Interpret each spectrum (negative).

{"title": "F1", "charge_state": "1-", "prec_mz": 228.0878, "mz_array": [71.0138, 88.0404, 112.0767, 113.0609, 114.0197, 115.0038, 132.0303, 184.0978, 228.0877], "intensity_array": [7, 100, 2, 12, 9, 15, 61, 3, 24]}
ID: Ion C10H14NO5-, likely [M-H]- of C10H15NO5; structure open. Likely class: Carboxylic acids and derivatives. Confidence 1.00. CE 27.5.
Peaks: 71.0138 C3H3O2-; 88.0404 C3H6NO2-; 113.0609 C6H9O2-; 114.0197 C4H4NO3-; 115.0038 C4H3O4-; 132.0303 C4H6NO4- (loss of C6H8O); 228.0877 C10H14NO5- precursor
Possible structures for C10H15NO5 [M-H]- (probability): CCC=CCC(=O)NC(CC(=O)O)C(=O)O (in silico) 0.16; CC(C)=CCC(=O)NC(CC(=O)O)C(=O)O (in silico) 0.04; none of these 0.80

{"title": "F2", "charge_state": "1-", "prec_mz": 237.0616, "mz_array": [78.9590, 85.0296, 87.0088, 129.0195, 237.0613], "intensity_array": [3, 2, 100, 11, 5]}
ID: The ion is C8H13O8-. Confidence 1.00. CE 27.5.
Peaks: 87.0088 C3H3O3-; 129.0195 C5H5O4-; 237.0613 C8H13O8- precursor

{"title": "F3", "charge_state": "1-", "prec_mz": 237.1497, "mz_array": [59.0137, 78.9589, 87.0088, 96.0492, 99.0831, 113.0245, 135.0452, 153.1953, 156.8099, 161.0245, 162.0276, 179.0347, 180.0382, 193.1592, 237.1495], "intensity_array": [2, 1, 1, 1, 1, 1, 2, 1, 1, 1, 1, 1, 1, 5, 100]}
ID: The ion is C14H21O3-. Confidence 0.98. CE 27.5.
Peaks: 59.0137 C2H3O2-; 87.0088 C3H3O3-; 113.0245 C5H5O3-; 135.0452 C8H7O2-; 193.1592 C13H21O- (loss of CO2); 237.1495 C14H21O3- precursor

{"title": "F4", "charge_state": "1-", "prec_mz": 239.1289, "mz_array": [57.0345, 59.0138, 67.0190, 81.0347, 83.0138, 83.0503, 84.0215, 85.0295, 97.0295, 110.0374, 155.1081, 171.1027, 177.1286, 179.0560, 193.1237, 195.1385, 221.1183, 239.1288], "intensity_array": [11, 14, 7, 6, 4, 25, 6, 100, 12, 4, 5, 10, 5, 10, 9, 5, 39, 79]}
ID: The ion is C13H19O4-. Confidence 1.00. CE 27.5.
Peaks: 57.0345 C3H5O-; 59.0138 C2H3O2-; 67.0190 C4H3O-; 81.0347 C5H5O-; 83.0138 C4H3O2-; 83.0503 C5H7O-; 85.0295 C4H5O2-; 97.0295 C5H5O2-; 155.1081 C9H15O2- (loss of C4H4O2); 171.1027 C9H15O3- (loss of C4H4O); 177.1286 C12H17O- (loss of CH2O3); 193.1237 C12H17O2- (loss of CH2O2); 195.1385 C12H19O2- (loss of CO2); 221.1183 C13H17O3- (loss of H2O); 239.1288 C13H19O4- precursor

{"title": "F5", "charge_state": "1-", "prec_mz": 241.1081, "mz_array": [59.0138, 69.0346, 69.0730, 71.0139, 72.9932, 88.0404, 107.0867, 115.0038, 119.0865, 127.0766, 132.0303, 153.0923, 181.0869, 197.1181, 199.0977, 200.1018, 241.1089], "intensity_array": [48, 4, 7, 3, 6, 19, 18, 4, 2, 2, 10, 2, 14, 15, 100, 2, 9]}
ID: The ion is C12H17O5-. Confidence 1.00. CE 27.5.
Peaks: 59.0138 C2H3O2-; 72.9932 C2HO3-; 107.0867 C8H11-; 181.0869 C10H13O3- (loss of C2H4O2); 197.1181 C11H17O3- (loss of CO2); 199.0977 C10H15O4- (loss of C2H2O); 241.1089 C12H17O5- precursor

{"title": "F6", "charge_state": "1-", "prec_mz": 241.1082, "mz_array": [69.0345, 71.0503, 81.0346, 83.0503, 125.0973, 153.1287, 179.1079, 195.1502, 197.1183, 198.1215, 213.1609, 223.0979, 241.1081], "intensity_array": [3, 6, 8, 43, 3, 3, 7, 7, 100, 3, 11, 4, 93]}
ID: Ion C12H17O5-, likely [M-H]- of C12H18O5; structure open. Confidence 0.95. CE 27.5.
Peaks: 71.0503 C4H7O-; 81.0346 C5H5O-; 83.0503 C5H7O-; 179.1079 C11H15O2- (loss of CH2O3); 197.1183 C11H17O3- (loss of CO2); 241.1081 C12H17O5- precursor

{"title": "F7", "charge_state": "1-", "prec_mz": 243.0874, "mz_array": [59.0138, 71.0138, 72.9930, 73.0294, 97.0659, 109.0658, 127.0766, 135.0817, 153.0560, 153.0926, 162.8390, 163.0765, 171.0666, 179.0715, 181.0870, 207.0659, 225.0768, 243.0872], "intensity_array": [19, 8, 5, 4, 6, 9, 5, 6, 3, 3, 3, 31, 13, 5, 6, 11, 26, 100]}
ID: The ion is C11H15O6-. Confidence 1.00. CE 27.5.
Peaks: 59.0138 C2H3O2-; 71.0138 C3H3O2-; 72.9930 C2HO3-; 73.0294 C3H5O2-; 97.0659 C6H9O-; 109.0658 C7H9O-; 127.0766 C7H11O2-; 135.0817 C9H11O-; 153.0560 C8H9O3- (loss of C3H6O3); 153.0926 C9H13O2- (loss of C2H2O4); 163.0765 C10H11O2- (loss of CH4O4); 171.0666 C8H11O4- (loss of C3H4O2); 179.0715 C10H11O3- (loss of CH2O2 + H2O); 181.0870 C10H13O3- (loss of CH2O3); 207.0659 C11H11O4- (loss of 2 H2O); 225.0768 C11H13O5- (loss of H2O); 243.0872 C11H15O6- precursor

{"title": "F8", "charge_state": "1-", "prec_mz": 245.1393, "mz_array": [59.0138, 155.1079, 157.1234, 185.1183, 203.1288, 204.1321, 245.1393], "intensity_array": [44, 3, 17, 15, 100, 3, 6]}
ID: The ion is C12H21O5-. Confidence 1.00. CE 27.5.
Peaks: 59.0138 C2H3O2-; 157.1234 C9H17O2- (loss of C3H4O3); 185.1183 C10H17O3- (loss of C2H4O2); 203.1288 C10H19O4- (loss of C2H2O); 245.1393 C12H21O5- precursor

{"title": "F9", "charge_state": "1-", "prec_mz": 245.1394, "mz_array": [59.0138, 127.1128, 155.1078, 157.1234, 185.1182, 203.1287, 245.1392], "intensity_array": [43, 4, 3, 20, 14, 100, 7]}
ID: The ion is C12H21O5-. Confidence 1.00. CE 27.5.
Peaks: 59.0138 C2H3O2-; 157.1234 C9H17O2- (loss of C3H4O3); 185.1182 C10H17O3- (loss of C2H4O2); 203.1287 C10H19O4- (loss of C2H2O); 245.1392 C12H21O5- precursor

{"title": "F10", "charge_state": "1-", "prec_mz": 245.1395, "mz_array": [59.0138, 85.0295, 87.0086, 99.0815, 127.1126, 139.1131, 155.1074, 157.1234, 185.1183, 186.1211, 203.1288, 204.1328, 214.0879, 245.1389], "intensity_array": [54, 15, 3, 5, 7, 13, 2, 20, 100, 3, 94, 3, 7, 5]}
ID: The ion is C12H21O5-. Confidence 1.00. CE 27.5.
Peaks: 59.0138 C2H3O2-; 85.0295 C4H5O2-; 99.0815 C6H11O-; 127.1126 C8H15O-; 139.1131 C9H15O-; 157.1234 C9H17O2- (loss of C3H4O3); 185.1183 C10H17O3- (loss of C2H4O2); 203.1288 C10H19O4- (loss of C2H2O); 245.1389 C12H21O5- precursor

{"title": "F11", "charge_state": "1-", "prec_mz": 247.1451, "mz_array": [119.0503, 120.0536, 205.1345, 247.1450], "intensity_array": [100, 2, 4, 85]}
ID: Ion C14H19N2O2-, likely [M-H]- of C14H20N2O2; structure open. Likely class: Cinnamic acids and derivatives. Confidence 0.98. CE 27.5.
Peaks: 119.0503 C8H7O-; 205.1345 C12H17N2O- (loss of C2H2O); 247.1450 C14H19N2O2- precursor
Possible structures for C14H20N2O2 [M-H]- (probability): Coumaroylcadaverine, NCCCCCNC(=O)C=Cc1ccc(O)cc1 0.35; none of these 0.65

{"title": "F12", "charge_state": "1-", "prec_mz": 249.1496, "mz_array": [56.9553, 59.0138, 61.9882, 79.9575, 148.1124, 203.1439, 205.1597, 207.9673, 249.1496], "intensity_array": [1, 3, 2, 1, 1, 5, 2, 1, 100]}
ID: The ion is C15H21O3-. Confidence 1.00. CE 27.5.
Peaks: 59.0138 C2H3O2-; 203.1439 C14H19O- (loss of CH2O2); 205.1597 C14H21O- (loss of CO2); 249.1496 C15H21O3- precursor

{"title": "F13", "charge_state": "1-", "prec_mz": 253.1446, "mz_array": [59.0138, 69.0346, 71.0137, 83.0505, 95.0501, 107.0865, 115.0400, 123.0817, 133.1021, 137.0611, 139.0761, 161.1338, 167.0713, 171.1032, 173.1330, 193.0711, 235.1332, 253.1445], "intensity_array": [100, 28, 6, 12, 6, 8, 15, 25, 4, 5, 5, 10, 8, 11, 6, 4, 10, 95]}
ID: The ion is C14H21O4-. Confidence 0.99. CE 27.5.
Peaks: 59.0138 C2H3O2-; 69.0346 C4H5O-; 71.0137 C3H3O2-; 83.0505 C5H7O-; 95.0501 C6H7O-; 107.0865 C8H11-; 115.0400 C5H7O3-; 123.0817 C8H11O-; 137.0611 C8H9O2-; 139.0761 C8H11O2-; 161.1338 C12H17- (loss of C2H4O4); 167.0713 C9H11O3- (loss of C5H10O); 171.1032 C9H15O3- (loss of C5H6O); 173.1330 C13H17- (loss of CH4O4); 253.1445 C14H21O4- precursor

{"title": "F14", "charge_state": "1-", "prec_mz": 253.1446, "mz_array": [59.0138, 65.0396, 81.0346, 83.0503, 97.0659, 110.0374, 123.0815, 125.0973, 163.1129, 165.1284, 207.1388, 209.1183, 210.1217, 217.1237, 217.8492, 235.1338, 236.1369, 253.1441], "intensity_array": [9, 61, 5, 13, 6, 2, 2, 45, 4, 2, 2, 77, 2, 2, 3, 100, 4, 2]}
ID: The ion is C14H21O4-. Confidence 1.00. CE 27.5.
Peaks: 59.0138 C2H3O2-; 65.0396 C5H5-; 81.0346 C5H5O-; 83.0503 C5H7O-; 97.0659 C6H9O-; 125.0973 C8H13O-; 209.1183 C12H17O3- (loss of C2H4O); 235.1338 C14H19O3- (loss of H2O); 253.1441 C14H21O4- precursor

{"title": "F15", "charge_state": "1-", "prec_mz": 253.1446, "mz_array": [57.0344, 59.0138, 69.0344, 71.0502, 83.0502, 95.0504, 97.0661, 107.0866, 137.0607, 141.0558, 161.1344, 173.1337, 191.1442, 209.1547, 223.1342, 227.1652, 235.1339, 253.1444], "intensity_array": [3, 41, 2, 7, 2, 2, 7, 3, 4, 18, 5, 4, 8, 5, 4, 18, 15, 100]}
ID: The ion is C14H21O4-. Confidence 1.00. CE 27.5.
Peaks: 57.0344 C3H5O-; 59.0138 C2H3O2-; 69.0344 C4H5O-; 71.0502 C4H7O-; 83.0502 C5H7O-; 95.0504 C6H7O-; 97.0661 C6H9O-; 107.0866 C8H11-; 137.0607 C8H9O2-; 141.0558 C7H9O3-; 161.1344 C12H17- (loss of C2H4O4); 173.1337 C13H17- (loss of CH4O4); 191.1442 C13H19O- (loss of CH2O3); 209.1547 C13H21O2- (loss of CO2); 223.1342 C13H19O3- (loss of CH2O); 235.1339 C14H19O3- (loss of H2O); 253.1444 C14H21O4- precursor

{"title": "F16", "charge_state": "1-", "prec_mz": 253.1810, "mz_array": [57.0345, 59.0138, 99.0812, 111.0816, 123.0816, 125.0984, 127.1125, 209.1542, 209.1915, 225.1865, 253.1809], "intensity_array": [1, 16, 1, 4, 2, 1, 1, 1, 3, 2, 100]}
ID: Ion C15H25O3-, likely [M-H]- of C15H26O3; structure open. Confidence 0.93. CE 27.5.
Peaks: 57.0345 C3H5O-; 59.0138 C2H3O2-; 99.0812 C6H11O-; 111.0816 C7H11O-; 123.0816 C8H11O-; 125.0984 C8H13O-; 127.1125 C8H15O-; 209.1542 C13H21O2- (loss of C2H4O); 209.1915 C14H25O- (loss of CO2); 225.1865 C14H25O2- (loss of CO); 253.1809 C15H25O3- precursor

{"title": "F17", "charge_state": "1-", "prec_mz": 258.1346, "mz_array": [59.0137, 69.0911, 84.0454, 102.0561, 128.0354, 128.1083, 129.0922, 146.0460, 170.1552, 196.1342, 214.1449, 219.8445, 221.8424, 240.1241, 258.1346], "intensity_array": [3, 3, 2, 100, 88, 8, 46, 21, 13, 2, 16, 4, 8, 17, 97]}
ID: The ion is C12H20NO5-. Likely class: Carboxylic acids and derivatives. Confidence 1.00. CE 27.5.
Peaks: 102.0561 C4H8NO2-; 128.0354 C5H6NO3-; 128.1083 C7H14NO-; 129.0922 C7H13O2-; 146.0460 C5H8NO4-; 170.1552 C10H20NO- (loss of C2O4); 214.1449 C11H20NO3- (loss of CO2); 240.1241 C12H18NO4- (loss of H2O); 258.1346 C12H20NO5- precursor

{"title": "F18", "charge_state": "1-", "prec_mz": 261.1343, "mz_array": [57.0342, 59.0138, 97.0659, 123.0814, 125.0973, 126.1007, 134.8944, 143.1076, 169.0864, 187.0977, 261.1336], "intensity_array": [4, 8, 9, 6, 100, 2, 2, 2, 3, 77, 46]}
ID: The ion is C12H21O6-. Likely class: Hydroxy acids and derivatives. Confidence 1.00. CE 27.5.
Peaks: 57.0342 C3H5O-; 59.0138 C2H3O2-; 97.0659 C6H9O-; 123.0814 C8H11O-; 125.0973 C8H13O-; 187.0977 C9H15O4- (loss of C3H6O2); 261.1336 C12H21O6- precursor

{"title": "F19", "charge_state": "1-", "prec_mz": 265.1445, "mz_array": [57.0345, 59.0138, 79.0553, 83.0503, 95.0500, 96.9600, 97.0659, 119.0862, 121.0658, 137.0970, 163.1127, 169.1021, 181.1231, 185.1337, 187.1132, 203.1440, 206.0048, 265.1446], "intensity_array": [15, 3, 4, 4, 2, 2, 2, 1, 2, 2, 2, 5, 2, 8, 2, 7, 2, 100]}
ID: The ion is C15H21O4-. Confidence 1.00. CE 27.5.
Peaks: 57.0345 C3H5O-; 59.0138 C2H3O2-; 79.0553 C6H7-; 83.0503 C5H7O-; 95.0500 C6H7O-; 97.0659 C6H9O-; 119.0862 C9H11-; 121.0658 C8H9O-; 137.0970 C9H13O-; 163.1127 C11H15O-; 169.1021 C13H13- (loss of C2H8O4); 181.1231 C11H17O2- (loss of C4H4O2); 185.1337 C14H17- (loss of CH4O4); 187.1132 C13H15O- (loss of C2H6O3); 203.1440 C14H19O- (loss of CH2O3); 265.1446 C15H21O4- precursor

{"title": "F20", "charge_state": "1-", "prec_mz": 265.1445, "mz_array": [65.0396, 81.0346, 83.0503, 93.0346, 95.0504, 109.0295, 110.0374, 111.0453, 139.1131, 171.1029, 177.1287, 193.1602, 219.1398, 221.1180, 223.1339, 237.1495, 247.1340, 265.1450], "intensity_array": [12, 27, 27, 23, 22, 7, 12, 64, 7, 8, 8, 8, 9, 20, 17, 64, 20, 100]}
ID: The ion is C15H21O4-. Confidence 1.00. CE 27.5.
Peaks: 65.0396 C5H5-; 81.0346 C5H5O-; 83.0503 C5H7O-; 93.0346 C6H5O-; 95.0504 C6H7O-; 109.0295 C6H5O2-; 110.0374 C6H6O2-•; 111.0453 C6H7O2-; 139.1131 C9H15O-; 171.1029 C9H15O3- (loss of C6H6O); 177.1287 C12H17O- (loss of C3H4O3); 193.1602 C13H21O- (loss of C2O3); 219.1398 C14H19O2- (loss of CH2O2); 221.1180 C13H17O3- (loss of C2H4O); 223.1339 C13H19O3- (loss of C2H2O); 237.1495 C14H21O3- (loss of CO); 247.1340 C15H19O3- (loss of H2O); 265.1450 C15H21O4- precursor

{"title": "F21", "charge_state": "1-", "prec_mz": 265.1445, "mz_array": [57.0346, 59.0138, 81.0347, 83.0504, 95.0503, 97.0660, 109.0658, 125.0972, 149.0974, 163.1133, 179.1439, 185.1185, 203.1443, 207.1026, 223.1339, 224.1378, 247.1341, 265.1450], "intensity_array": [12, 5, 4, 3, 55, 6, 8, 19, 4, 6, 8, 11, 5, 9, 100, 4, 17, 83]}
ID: The ion is C15H21O4-. Confidence 1.00. CE 27.5.
Peaks: 57.0346 C3H5O-; 59.0138 C2H3O2-; 95.0503 C6H7O-; 97.0660 C6H9O-; 109.0658 C7H9O-; 125.0972 C8H13O-; 163.1133 C11H15O-; 179.1439 C12H19O- (loss of C3H2O3); 185.1185 C10H17O3- (loss of C5H4O); 203.1443 C14H19O- (loss of CH2O3); 207.1026 C12H15O3- (loss of C3H6O); 223.1339 C13H19O3- (loss of C2H2O); 247.1341 C15H19O3- (loss of H2O); 265.1450 C15H21O4- precursor

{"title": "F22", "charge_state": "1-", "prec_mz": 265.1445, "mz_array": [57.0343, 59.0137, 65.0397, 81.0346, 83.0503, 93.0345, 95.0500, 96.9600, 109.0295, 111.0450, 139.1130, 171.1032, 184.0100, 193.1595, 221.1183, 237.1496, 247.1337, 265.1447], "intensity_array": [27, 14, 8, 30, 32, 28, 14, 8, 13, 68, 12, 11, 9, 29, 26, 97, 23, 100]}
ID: The ion is C15H21O4-. Confidence 1.00. CE 27.5.
Peaks: 57.0343 C3H5O-; 59.0137 C2H3O2-; 65.0397 C5H5-; 81.0346 C5H5O-; 83.0503 C5H7O-; 93.0345 C6H5O-; 95.0500 C6H7O-; 109.0295 C6H5O2-; 111.0450 C6H7O2-; 139.1130 C9H15O-; 171.1032 C9H15O3- (loss of C6H6O); 193.1595 C13H21O- (loss of C2O3); 221.1183 C13H17O3- (loss of C2H4O); 237.1496 C14H21O3- (loss of CO); 247.1337 C15H19O3- (loss of H2O); 265.1447 C15H21O4- precursor

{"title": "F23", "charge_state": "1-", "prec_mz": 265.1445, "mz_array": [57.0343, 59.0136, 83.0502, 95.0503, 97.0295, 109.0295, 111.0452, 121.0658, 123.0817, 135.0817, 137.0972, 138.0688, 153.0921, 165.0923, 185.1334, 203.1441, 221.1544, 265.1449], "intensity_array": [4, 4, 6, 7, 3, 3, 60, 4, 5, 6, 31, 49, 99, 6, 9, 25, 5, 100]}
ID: The ion is C15H21O4-. Likely class: Prenol lipids. Confidence 1.00. CE 27.5.
Peaks: 57.0343 C3H5O-; 59.0136 C2H3O2-; 83.0502 C5H7O-; 95.0503 C6H7O-; 111.0452 C6H7O2-; 123.0817 C8H11O-; 135.0817 C9H11O-; 137.0972 C9H13O-; 138.0688 C8H10O2-•; 153.0921 C9H13O2-; 165.0923 C10H13O2-; 185.1334 C14H17- (loss of CH4O4); 203.1441 C14H19O- (loss of CH2O3); 221.1544 C14H21O2- (loss of CO2); 265.1449 C15H21O4- precursor

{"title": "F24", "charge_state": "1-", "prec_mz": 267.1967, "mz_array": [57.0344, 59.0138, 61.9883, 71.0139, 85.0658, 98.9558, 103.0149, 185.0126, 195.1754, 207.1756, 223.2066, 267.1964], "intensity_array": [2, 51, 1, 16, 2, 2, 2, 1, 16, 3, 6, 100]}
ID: The ion is C16H27O3-. Likely class: Fatty Acyls. Confidence 1.00. CE 27.5.
Peaks: 57.0344 C3H5O-; 59.0138 C2H3O2-; 71.0139 C3H3O2-; 85.0658 C5H9O-; 195.1754 C13H23O- (loss of C3H4O2); 207.1756 C14H23O- (loss of C2H4O2); 223.2066 C15H27O- (loss of CO2); 267.1964 C16H27O3- precursor

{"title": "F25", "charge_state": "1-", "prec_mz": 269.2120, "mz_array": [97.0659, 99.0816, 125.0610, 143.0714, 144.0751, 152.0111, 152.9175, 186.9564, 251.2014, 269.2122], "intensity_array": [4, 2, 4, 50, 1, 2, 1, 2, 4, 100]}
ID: The ion is C16H29O3-. Confidence 0.95. CE 27.5.
Peaks: 97.0659 C6H9O-; 125.0610 C7H9O2-; 143.0714 C7H11O3-; 251.2014 C16H27O2- (loss of H2O); 269.2122 C16H29O3- precursor

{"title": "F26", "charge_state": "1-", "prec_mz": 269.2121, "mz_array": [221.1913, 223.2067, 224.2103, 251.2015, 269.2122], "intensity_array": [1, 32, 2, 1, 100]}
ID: The ion is C16H29O3-. Confidence 1.00. CE 27.5.
Peaks: 223.2067 C15H27O- (loss of CH2O2); 269.2122 C16H29O3- precursor

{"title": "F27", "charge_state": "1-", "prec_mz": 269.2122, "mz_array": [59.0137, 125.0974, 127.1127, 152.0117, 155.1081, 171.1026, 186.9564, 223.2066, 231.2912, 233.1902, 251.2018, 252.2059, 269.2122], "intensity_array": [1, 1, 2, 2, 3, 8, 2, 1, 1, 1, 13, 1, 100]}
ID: The ion is C16H29O3-. Likely class: Fatty Acyls. Confidence 1.00. CE 27.5.
Peaks: 59.0137 C2H3O2-; 125.0974 C8H13O-; 127.1127 C8H15O-; 155.1081 C9H15O2-; 171.1026 C9H15O3- (loss of C7H14); 251.2018 C16H27O2- (loss of H2O); 269.2122 C16H29O3- precursor

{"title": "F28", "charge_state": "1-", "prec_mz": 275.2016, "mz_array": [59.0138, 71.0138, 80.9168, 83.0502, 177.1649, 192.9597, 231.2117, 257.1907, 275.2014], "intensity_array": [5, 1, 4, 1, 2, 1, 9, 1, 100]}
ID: The ion is C18H27O2-. Likely class: Fatty Acyls. Confidence 1.00. CE 27.5.
Peaks: 59.0138 C2H3O2-; 71.0138 C3H3O2-; 83.0502 C5H7O-; 177.1649 C13H21- (loss of C5H6O2); 231.2117 C17H27- (loss of CO2); 257.1907 C18H25O- (loss of H2O); 275.2014 C18H27O2- precursor

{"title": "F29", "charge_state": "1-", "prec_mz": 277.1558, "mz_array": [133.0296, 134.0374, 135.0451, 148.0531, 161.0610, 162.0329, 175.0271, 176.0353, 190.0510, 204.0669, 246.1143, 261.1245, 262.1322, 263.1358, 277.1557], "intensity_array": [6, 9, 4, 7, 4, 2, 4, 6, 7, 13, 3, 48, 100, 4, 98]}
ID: Level 3: related to the [M-H]- ion of Feruloylputrescine, COc1cc(C=CC(=O)NCCCCN)ccc1O, with +CH2 (+14.0157 Da). Ion C15H21N2O3-, neutral C15H22N2O3. Reads as one more CH2 (methylated form or homolog). CE 27.5.
Peaks: 133.0296 C8H5O2-; 135.0451 C8H7O2-; 161.0610 C10H9O2-; 176.0353 C9H6NO3-; 190.0510 C10H8NO3- (loss of C5H13N); 204.0669 C11H10NO3- (loss of C4H11N); 261.1245 C14H17N2O3- (loss of CH4); 262.1322 C14H18N2O3-•; 277.1557 C15H21N2O3- precursor

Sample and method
Source given for the study: Sagittaria trifolia
Acquired on: Q Exactive
Study: Reference metabolome of Sagittaria trifolia, several tissues, redundant spectra removed
